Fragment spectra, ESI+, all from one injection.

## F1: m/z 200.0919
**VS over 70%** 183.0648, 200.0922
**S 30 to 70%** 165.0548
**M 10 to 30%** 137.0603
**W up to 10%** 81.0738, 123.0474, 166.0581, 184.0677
The ion is C9H14NO4+. (p = 0.99). Eluted at 2.1 min.
Peak assignments: 200.0922: precursor; 183.0648: C9H11O4+; 165.0548: C9H9O3+; 137.0603: C8H9O2+

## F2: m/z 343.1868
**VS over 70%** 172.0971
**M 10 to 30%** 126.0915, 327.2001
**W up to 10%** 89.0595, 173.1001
The ion is C16H27N2O6+. (p = 0.99). Eluted at 2.5 min.
Peak assignments: 172.0971: C8H14NO3+; 126.0915: C7H12NO+; 89.0595: C4H9O2+

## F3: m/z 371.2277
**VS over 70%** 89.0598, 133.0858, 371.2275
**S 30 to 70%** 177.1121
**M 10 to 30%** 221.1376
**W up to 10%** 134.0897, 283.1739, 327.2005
The ion is C16H35O9+. Likely class: Organooxygen compounds. (p = 0.99). Eluted at 2.7 min.
Peak assignments: 371.2275: precursor; 327.2005: C14H31O8+; 283.1739: C12H27O7+; 221.1376: C10H21O5+; 177.1121: C8H17O4+; 89.0598: C4H9O2+

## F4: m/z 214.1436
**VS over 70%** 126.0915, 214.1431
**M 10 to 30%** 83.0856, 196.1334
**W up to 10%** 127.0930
The ion is C11H20NO3+. (p = 1.00). Eluted at 2.9 min.
Peak assignments: 214.1431: precursor; 196.1334: C11H18NO2+; 126.0915: C7H12NO+; 83.0856: C6H11+

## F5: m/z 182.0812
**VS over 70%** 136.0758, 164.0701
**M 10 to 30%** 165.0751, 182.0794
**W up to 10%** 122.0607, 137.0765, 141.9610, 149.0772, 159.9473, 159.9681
C9H12NO3+; most likely C9H11NO3 as [M+H]+. No structure assigned. (p = 0.98). Eluted at 3.0 min.
Peak assignments: 182.0794: precursor; 164.0701: C9H10NO2+; 136.0758: C8H10NO+; 122.0607: C7H8NO+

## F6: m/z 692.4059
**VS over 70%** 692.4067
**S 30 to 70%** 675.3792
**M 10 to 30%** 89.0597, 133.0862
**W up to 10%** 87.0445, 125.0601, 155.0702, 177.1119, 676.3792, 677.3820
C30H62NO16+; most likely C30H58O16 as [M+NH4]+. No structure assigned. (p = 0.91). Eluted at 3.2 min.
Ranked candidates for C30H58O16 [M+NH4]+: OCCOCCOCCOCCOCCOCCOC1COC2C(OCCOCCOCCOCCOCCOCCO)COC12 (in silico) (8%); O=C(O)CCCCC(=O)OCCOCCOCCOCCOCCOCCOCCOCCOCCOCCOCCOCCO (4%); O=C(CCCCC(=O)OCCOCCOCCOCCOCCOCCO)OCCOCCOCCOCCOCCOCCO (in silico) (3%); something else (85%)
Peak assignments: 692.4067: precursor; 675.3792: C30H59O16+; 177.1119: C8H17O4+; 155.0702: C8H11O3+; 125.0601: C7H9O2+; 89.0597: C4H9O2+; 87.0445: C4H7O2+

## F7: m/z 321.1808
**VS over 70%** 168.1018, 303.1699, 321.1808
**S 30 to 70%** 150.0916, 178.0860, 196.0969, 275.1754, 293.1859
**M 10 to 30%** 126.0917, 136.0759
C17H25N2O4+; most likely C17H24N2O4 as [M+H]+. No structure assigned. (p = 0.91). Eluted at 3.6 min.
Peak assignments: 321.1808: precursor; 303.1699: C17H23N2O3+; 293.1859: C16H25N2O3+; 275.1754: C16H23N2O2+; 196.0969: C10H14NO3+; 178.0860: C10H12NO2+; 168.1018: C9H14NO2+; 150.0916: C9H12NO+; 136.0759: C8H10NO+; 126.0917: C7H12NO+

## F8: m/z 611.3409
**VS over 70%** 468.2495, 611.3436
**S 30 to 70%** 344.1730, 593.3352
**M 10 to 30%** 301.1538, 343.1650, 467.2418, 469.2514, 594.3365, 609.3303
C33H47N4O7+; most likely C33H46N4O7 as [M+H]+. No structure assigned. Likely class: Tetrapyrroles and derivatives. (p = 0.95). Eluted at 3.7 min.
Ranked candidates for C33H46N4O7 [M+H]+: CCC1C(C=C2NC(Cc3[nH]c(CC4NC(=O)C(C(C)O)=C4C)c(C)c3CCC(=O)O)=C(CCC(=O)O)C2C)NC(=O)C1C (6%); CC=C1C(O)NC(Cc2[nH]c(C=c3[nH]c(=C(O)C4NC(=O)C(C)C4CC)c(C)c3CCC(=O)O)c(CCC(=O)O)c2C)C1C (6%); something else (88%)
Peak assignments: 611.3436: precursor; 593.3352: C33H45N4O6+; 467.2418: C28H35O6+; 343.1650: C19H23N2O4+; 301.1538: C17H21N2O3+

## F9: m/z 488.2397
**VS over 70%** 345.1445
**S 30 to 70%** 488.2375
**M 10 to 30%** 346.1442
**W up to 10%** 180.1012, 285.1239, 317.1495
The ion is C25H34N3O7+. (p = 0.96). Eluted at 3.8 min.
Peak assignments: 488.2375: precursor; 346.1442: C22H20NO3+; 345.1445: C18H21N2O5+; 317.1495: C17H21N2O4+; 285.1239: C16H17N2O3+; 180.1012: C10H14NO2+

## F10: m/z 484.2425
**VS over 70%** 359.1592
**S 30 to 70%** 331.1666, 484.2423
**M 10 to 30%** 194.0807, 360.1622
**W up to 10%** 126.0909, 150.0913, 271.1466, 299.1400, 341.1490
The ion is C26H34N3O6+. Likely class: Tetrapyrroles and derivatives. (p = 0.98). Eluted at 4.0 min.
Peak assignments: 484.2423: precursor; 359.1592: C19H23N2O5+; 341.1490: C19H21N2O4+; 299.1400: C17H19N2O3+; 271.1466: C21H19+; 194.0807: C10H12NO3+; 150.0913: C9H12NO+; 126.0909: C7H12NO+

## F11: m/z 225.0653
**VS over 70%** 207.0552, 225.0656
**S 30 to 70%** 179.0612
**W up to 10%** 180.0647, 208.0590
[M+H]+ of C13H8N2O2: phenazine-1-carboxylic acid, O=C(O)c1cccc2nc3ccccc3nc12. Likely class: Diazanaphthalenes. (p = 0.94). Eluted at 4.1 min.
Ranked candidates for C13H8N2O2 [M+H]+: phenazine-1-carboxylic acid, O=C(O)c1cccc2nc3ccccc3nc12 (94%); something else (6%)
Peak assignments: 225.0656: precursor; 207.0552: C13H7N2O+; 179.0612: C12H7N2+

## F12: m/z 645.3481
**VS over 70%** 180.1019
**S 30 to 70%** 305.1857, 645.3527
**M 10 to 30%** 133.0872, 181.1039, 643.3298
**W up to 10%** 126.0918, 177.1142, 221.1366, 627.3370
Level 4: C32H43F3N8O3 | [M+H]+. Eluted at 4.3 min.
Peak assignments: 645.3527: precursor; 627.3370: C32H42F3N8O2+; 126.0918: C7H12NO+

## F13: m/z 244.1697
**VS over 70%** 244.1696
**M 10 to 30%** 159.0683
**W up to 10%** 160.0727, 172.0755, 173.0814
[M+H]+ of C16H21NO: HHQ, CCCCCCCc1cc(=O)c2ccccc2[nH]1. Likely class: Quinolines and derivatives. (p = 1.00). Eluted at 4.8 min.
Ranked candidates for C16H21NO [M+H]+: HHQ, CCCCCCCc1cc(=O)c2ccccc2[nH]1 (100%); something else (0%)
Peak assignments: 244.1696: precursor; 172.0755: C11H10NO+ (*CCc1cc(=O)c2ccccc2[nH]1); 159.0683: C10H9NO+•

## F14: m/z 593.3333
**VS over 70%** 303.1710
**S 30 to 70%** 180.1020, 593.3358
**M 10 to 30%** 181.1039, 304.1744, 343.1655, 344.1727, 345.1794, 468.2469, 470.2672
C33H45N4O6+; most likely C33H44N4O6 as [M+H]+. No structure assigned. Likely class: Tetrapyrroles and derivatives. (p = 0.92). Eluted at 4.8 min.
Ranked candidates for C33H44N4O6 [M+H]+: Urobilinogen, CCC1=C(C)C(Cc2[nH]c(Cc3[nH]c(CC4NC(=O)C(C)=C4CC)c(C)c3CCC(=O)O)c(CCC(=O)O)c2C)NC1=O (47%); CCC1=C(C)C(Cc2[nH]c(Cc3[nH]c(CC4NC(=O)C(CC)=C4C)c(C)c3CCC(=O)O)c(CCC(=O)O)c2C)NC1=O (14%); something else (39%)
Peak assignments: 593.3358: precursor; 470.2672: C31H36NO3+; 468.2469: C26H34N3O5+; 345.1794: C19H25N2O4+; 344.1727: C19H24N2O4+•; 343.1655: C19H23N2O4+; 303.1710: C17H23N2O3+; 180.1020: C10H14NO2+

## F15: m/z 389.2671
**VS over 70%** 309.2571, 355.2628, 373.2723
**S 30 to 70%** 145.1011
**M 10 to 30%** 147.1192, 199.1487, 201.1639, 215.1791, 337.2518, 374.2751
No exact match. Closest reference: 12-Ketolithocholic acid, CC(CCC(=O)O)C1CCC2C3CCC4CC(O)CCC4(C)C3CC(=O)C12C ([M+H]+ 391.2843), shifted by -2.0157 (-H2). Formula C24H36O4, [M+H]+. The formula is firmer than the structure. Eluted at 5.2 min.
Peak assignments: 309.2571: C23H33+; 215.1791: C16H23+; 201.1639: C15H21+; 199.1487: C15H19+; 145.1011: C11H13+

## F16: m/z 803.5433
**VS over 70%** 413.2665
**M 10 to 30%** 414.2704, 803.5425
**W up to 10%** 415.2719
The ion is C48H76NaO8+. Likely class: Steroids and steroid derivatives. (p = 1.00). Eluted at 5.2 min.

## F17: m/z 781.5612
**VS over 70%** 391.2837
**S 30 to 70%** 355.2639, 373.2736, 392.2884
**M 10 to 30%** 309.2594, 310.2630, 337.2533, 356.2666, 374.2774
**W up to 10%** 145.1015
The ion is C48H77O8+. Likely class: Steroids and steroid derivatives. (p = 1.00). Eluted at 5.2 min.
Peak assignments: 391.2837: C24H39O4+; 373.2736: C24H37O3+; 355.2639: C24H35O2+; 337.2533: C24H33O+; 145.1015: C11H13+

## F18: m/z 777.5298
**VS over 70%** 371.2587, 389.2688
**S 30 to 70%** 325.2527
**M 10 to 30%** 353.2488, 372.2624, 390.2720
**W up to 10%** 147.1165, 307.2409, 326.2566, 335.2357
The ion is C48H73O8+. Likely class: Steroids and steroid derivatives. (p = 1.00). Eluted at 5.2 min.
Peak assignments: 389.2688: C24H37O4+; 371.2587: C24H35O3+; 353.2488: C24H33O2+; 335.2357: C24H31O+; 325.2527: C23H33O+; 307.2409: C23H31+; 147.1165: C11H15+

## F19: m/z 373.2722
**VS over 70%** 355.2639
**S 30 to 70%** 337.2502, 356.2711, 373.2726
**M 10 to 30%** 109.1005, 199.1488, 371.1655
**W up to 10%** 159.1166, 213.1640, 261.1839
Tentative composition C24H37O3+. (p = 0.61). Eluted at 5.5 min.
Peak assignments: 373.2726: precursor; 356.2711: C24H36O2+•; 355.2639: C24H35O2+; 337.2502: C24H33O+; 261.1839: C17H25O2+; 213.1640: C16H21+; 199.1488: C15H19+; 159.1166: C12H15+; 109.1005: C8H13+

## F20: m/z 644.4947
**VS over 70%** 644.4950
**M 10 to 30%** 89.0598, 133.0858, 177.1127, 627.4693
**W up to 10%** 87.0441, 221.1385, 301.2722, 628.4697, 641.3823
C32H70NO11+; most likely C32H66O11 as [M+NH4]+. No structure assigned. (p = 0.93). Eluted at 6.6 min.
Ranked candidates for C32H66O11 [M+NH4]+: CCCCCCCCCCCCOCCOCCOCCOCCOCCOCCOCCOCCOCCOCCO (51%); something else (49%)
Peak assignments: 644.4950: precursor; 627.4693: C32H67O11+; 301.2722: C18H37O3+; 221.1385: C10H21O5+; 177.1127: C8H17O4+; 89.0598: C4H9O2+; 87.0441: C4H7O2+

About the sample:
Sample origin: Homo sapiens
Instrument: maXis impact HD
Preparation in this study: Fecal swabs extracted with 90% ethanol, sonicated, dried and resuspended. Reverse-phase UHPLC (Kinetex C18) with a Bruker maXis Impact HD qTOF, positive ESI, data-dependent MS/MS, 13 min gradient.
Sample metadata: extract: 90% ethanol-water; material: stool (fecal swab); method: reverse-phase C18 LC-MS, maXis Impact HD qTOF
Dataset: American Gut Phase 1 - Metabolomics
